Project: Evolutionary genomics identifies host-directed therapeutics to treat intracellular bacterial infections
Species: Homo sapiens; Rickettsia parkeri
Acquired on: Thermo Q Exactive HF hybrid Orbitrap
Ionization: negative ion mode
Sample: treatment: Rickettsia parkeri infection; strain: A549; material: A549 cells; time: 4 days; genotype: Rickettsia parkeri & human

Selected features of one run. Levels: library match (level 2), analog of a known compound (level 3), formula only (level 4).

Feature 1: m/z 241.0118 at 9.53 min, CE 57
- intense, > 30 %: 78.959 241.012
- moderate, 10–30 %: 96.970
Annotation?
Composition C6H10O8P-; not identified further. Possibly formed in the source. Estimated probability 1.00.
Peak formulas, by exact mass: 78.959 O3P- | 96.970 H2O4P- | 241.012 C6H10O8P- (precursor)

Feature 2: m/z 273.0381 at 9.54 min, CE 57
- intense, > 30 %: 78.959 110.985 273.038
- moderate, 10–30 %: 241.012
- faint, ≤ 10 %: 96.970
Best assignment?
C7H14O9P-; most likely C7H15O9P as [M-H]-. No structure assigned. Estimated probability 1.00.
Ranked candidates for C7H15O9P [M-H]-: COP(=O)(O)OC1C(O)C(O)C(O)C(O)C1O 48% | COP(=O)(O)OC1OC(CO)C(O)C(O)C1O 9% | COC1C(O)C(O)C(O)C(O)C1OP(=O)(O)O 4% | something else 39%
Peak formulas, by exact mass: 78.959 O3P- | 110.985 CH4O4P- | 241.012 C6H10O8P- (loss of CH4O) | 273.038 C7H14O9P- (precursor)

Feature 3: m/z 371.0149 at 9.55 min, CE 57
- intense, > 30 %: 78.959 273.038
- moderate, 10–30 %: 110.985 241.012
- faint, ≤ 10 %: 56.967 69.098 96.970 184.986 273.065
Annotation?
C7H17O13P2-; most likely C7H18O13P2 as [M-H]-. No structure assigned. Estimated probability 0.72.
Peak formulas, by exact mass: 78.959 O3P- | 96.970 H2O4P- | 110.985 CH4O4P- | 184.986 C3H6O7P- | 241.012 C6H10O8P- | 273.038 C7H14O9P- (loss of H3PO4)

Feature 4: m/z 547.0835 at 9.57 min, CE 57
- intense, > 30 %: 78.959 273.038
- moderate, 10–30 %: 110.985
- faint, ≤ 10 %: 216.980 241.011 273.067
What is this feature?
Composition C14H29O18P2-; not identified further. Estimated probability 0.96.
Peak formulas, by exact mass: 78.959 O3P- | 110.985 CH4O4P- | 241.011 C6H10O8P- | 273.038 C7H14O9P-

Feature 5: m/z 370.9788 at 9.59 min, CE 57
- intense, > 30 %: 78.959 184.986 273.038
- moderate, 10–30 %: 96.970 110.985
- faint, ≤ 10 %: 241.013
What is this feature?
Composition C6H13O14P2-; not identified further. Estimated probability 0.92.
Peak formulas, by exact mass: 78.959 O3P- | 96.970 H2O4P- | 110.985 CH4O4P- | 184.986 C3H6O7P-

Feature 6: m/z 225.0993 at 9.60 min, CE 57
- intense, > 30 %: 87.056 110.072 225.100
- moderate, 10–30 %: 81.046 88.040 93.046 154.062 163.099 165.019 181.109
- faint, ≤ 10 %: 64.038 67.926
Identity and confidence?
C9H13N4O3-; most likely C9H14N4O3 as [M-H]-. No structure assigned. Class: Carboxylic acids and derivatives. Estimated probability 0.98.
Ranked candidates for C9H14N4O3 [M-H]-: Alanylhistidine, CC(N)C(=O)NC(Cc1cnc[nH]1)C(=O)O 42% | Carnosine, NCCC(=O)NC(Cc1cnc[nH]1)C(=O)O 34% | something else 24%
Peak formulas, by exact mass: 81.046 C4H5N2- | 87.056 C3H7N2O- | 88.040 C3H6NO2- | 93.046 C5H5N2- | 110.072 C5H8N3- | 154.062 C6H8N3O2- (loss of C3H5NO) | 163.099 C8H11N4- (loss of CH2O3) | 181.109 C8H13N4O- (loss of CO2) | 225.100 C9H13N4O3- (precursor)

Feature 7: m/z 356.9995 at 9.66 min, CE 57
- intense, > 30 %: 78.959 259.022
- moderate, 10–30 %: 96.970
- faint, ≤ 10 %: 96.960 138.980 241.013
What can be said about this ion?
C6H15O13P2-; most likely C6H16O13P2 as [M-H]-. No structure assigned. Estimated probability 0.92.
Ranked candidates for C6H16O13P2 [M-H]-: O=P(O)(O)OCC(O)C(O)C(O)C(O)C(O)OP(=O)(O)O (in silico) 14% | O=P(O)(O)OCC(O)C(O)C(O)C(O)(O)COP(=O)(O)O (in silico) 3% | something else 83%
Peak formulas, by exact mass: 78.959 O3P- | 96.970 H2O4P- | 138.980 C2H4O5P- | 259.022 C6H12O9P- (loss of H3PO4)

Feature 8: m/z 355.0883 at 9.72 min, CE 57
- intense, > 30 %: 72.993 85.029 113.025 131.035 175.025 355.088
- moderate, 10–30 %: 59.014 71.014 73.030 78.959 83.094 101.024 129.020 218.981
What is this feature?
C12H19O12-; most likely C12H20O12 as [M-H]-. No structure assigned. Estimated probability 0.96.
Peak formulas, by exact mass: 59.014 C2H3O2- | 71.014 C3H3O2- | 72.993 C2HO3- | 73.030 C3H5O2- | 85.029 C4H5O2- | 101.024 C4H5O3- | 113.025 C5H5O3- | 129.020 C5H5O4- | 131.035 C5H7O4- | 175.025 C6H7O6- | 355.088 C12H19O12- (precursor)

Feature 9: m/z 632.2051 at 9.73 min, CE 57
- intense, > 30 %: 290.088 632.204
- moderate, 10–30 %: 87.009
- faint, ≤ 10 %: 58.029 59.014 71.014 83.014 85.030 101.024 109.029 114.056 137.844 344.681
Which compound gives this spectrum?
Composition C23H38NO19-; not identified further. Estimated probability 1.00.
Peak formulas, by exact mass: 58.029 C2H4NO- | 59.014 C2H3O2- | 71.014 C3H3O2- | 83.014 C4H3O2- | 85.030 C4H5O2- | 87.009 C3H3O3- | 101.024 C4H5O3- | 109.029 C6H5O2- | 114.056 C5H8NO2- | 290.088 C11H16NO8- | 632.204 C23H38NO19- (precursor)

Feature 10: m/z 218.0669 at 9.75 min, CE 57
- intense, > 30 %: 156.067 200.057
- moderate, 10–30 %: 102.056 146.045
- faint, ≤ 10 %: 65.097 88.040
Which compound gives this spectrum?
Composition C8H12NO6-; not identified further. Estimated probability 0.98.
Ranked candidates for C8H13NO6 [M-H]-: 2-(2-carboxyethylamino)pentanedioic acid, O=C(O)CCNC(CCC(=O)O)C(=O)O 16% | 2-(1-carboxyethylamino)pentanedioic acid, CC(NC(CCC(=O)O)C(=O)O)C(=O)O 7% | O=C(O)CCCC(NCC(=O)O)C(=O)O (in silico) 4% | something else 73%
Peak formulas, by exact mass: 88.040 C3H6NO2- | 102.056 C4H8NO2- | 146.045 C5H8NO4- (loss of C3H4O2) | 156.067 C7H10NO3- (loss of CH2O3) | 200.057 C8H10NO5- (loss of H2O)

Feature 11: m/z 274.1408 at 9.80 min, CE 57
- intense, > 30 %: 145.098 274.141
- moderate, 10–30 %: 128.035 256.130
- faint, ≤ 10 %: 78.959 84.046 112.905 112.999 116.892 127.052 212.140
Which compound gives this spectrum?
Composition C11H20N3O5-; not identified further. Class: Carboxylic acids and derivatives. Estimated probability 1.00.
Peak formulas, by exact mass: 84.046 C4H6NO- | 112.999 C3HN2O3- | 127.052 C5H7N2O2- | 128.035 C5H6NO3- | 145.098 C6H13N2O2- | 212.140 C10H18N3O2- (loss of CH2O3) | 256.130 C11H18N3O4- (loss of H2O) | 274.141 C11H20N3O5- (precursor)

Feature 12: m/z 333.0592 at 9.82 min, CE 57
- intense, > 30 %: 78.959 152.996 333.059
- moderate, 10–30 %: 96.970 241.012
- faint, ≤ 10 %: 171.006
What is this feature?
Composition C9H18O11P-; not identified further. Estimated probability 1.00.
Peak formulas, by exact mass: 78.959 O3P- | 96.970 H2O4P- | 152.996 C3H6O5P- | 171.006 C3H8O6P- | 241.012 C6H10O8P- (loss of C3H8O3) | 333.059 C9H18O11P- (precursor)

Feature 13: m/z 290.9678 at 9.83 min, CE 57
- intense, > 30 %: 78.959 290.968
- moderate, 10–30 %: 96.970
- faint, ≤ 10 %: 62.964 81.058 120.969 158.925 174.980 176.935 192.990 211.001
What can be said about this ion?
C5H9O10P2-; most likely C5H10O10P2 as [M-H]-. No structure assigned. Estimated probability 0.87.
Ranked candidates for C5H10O10P2 [M-H]-: 5-phospho-ribose cyclic-1,2-phosphate, O=P(O)(O)OCC1OC2OP(=O)(O)OC2C1O 17% | O=C1COP(=O)(O)OP(=O)(O)OCC(O)C1O 5% | something else 78%
Peak formulas, by exact mass: 78.959 O3P- | 96.970 H2O4P- | 120.969 C2H2O4P- | 192.990 C5H6O6P- (loss of H3PO4) | 211.001 C5H8O7P- (loss of HPO3) | 290.968 C5H9O10P2- (precursor)

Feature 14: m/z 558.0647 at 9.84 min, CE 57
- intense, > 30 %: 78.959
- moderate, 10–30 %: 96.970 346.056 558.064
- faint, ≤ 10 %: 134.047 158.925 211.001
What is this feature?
Putatively Adenosine 5'-diphosphoribose (C15H23N5O14P2, [M-H]-): OP(=O)(OCC1OC(O)C(O)C1O)OP(=O)(O)OCC1OC(n2cnc3c(N)ncnc32)C(O)C1O The spectrum does not separate it from Nc1ncnc2c1ncn2C1OC(COP(=O)(O)OP(=O)(O)OCC(O)C(O)C(O)C=O)C(O)C1O.
Peak formulas, by exact mass: 78.959 O3P- | 96.970 H2O4P- | 134.047 C5H4N5- | 211.001 C5H8O7P- | 346.056 C10H13N5O7P- | 558.064 C15H22N5O14P2- (precursor)

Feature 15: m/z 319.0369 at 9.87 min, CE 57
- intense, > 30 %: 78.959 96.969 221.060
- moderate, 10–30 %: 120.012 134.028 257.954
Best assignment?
Ion C7H16N2O8PS-; neutral C7H17N2O8PS, RDBE 1; structure open.
Peak formulas, by exact mass: 78.959 O3P- | 96.969 H2O4P- | 120.012 C3H6NO2S- | 134.028 C4H8NO2S- | 221.060 C7H13N2O4S- (loss of H3PO4)

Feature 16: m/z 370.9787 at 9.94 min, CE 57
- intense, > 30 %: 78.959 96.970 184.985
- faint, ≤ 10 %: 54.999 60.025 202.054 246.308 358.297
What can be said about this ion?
Composition C6H13O14P2-; not identified further. Estimated probability 0.98.
Peak formulas, by exact mass: 78.959 O3P- | 96.970 H2O4P- | 184.985 C3H6O7P-

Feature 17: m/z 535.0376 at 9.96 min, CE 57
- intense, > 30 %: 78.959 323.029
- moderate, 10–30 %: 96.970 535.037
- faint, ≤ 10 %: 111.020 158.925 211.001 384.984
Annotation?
Level 2: UDP-xylose | C14H22N2O16P2 | [M-H]- | O=c1ccn(C2OC(COP(=O)(O)OP(=O)(O)OC3OCC(O)C(O)C3O)C(O)C2O)c(=O)[nH]1 No standard was run, so an isomer is possible.
Peak formulas, by exact mass: 78.959 O3P- | 96.970 H2O4P- | 111.020 C4H3N2O2- | 211.001 C5H8O7P- | 323.029 C9H12N2O9P- | 384.984 C9H11N2O11P2- | 535.037 C14H21N2O16P2- (precursor)

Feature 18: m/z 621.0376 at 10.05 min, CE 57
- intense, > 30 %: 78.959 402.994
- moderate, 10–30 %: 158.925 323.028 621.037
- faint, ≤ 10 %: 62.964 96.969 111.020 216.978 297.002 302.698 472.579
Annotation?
C17H23N2O19P2-; most likely C17H24N2O19P2 as [M-H]-. No structure assigned. Estimated probability 0.97.
Ranked candidates for C17H24N2O19P2 [M-H]-: CC(=O)OC1C(C(=O)O)OC(OP(=O)(O)OP(=O)(O)OCC2OC(n3ccc(=O)[nH]c3=O)C(O)C2O)C(O)C1O (in silico) 7% | CC(=O)OC1C(OP(=O)(O)OP(=O)(O)OCC2OC(n3ccc(=O)[nH]c3=O)C(O)C2O)OC(C(=O)O)C(O)C1O (in silico) 6% | CC(=O)OC1C(O)C(OP(=O)(O)OP(=O)(O)OCC2OC(n3ccc(=O)[nH]c3=O)C(O)C2O)OC(C(=O)O)C1O (in silico) 4% | something else 83%
Peak formulas, by exact mass: 78.959 O3P- | 96.969 H2O4P- | 111.020 C4H3N2O2- | 216.978 C2H7N2O6P2- | 323.028 C9H12N2O9P- | 402.994 C9H13N2O12P2- | 621.037 C17H23N2O19P2- (precursor)
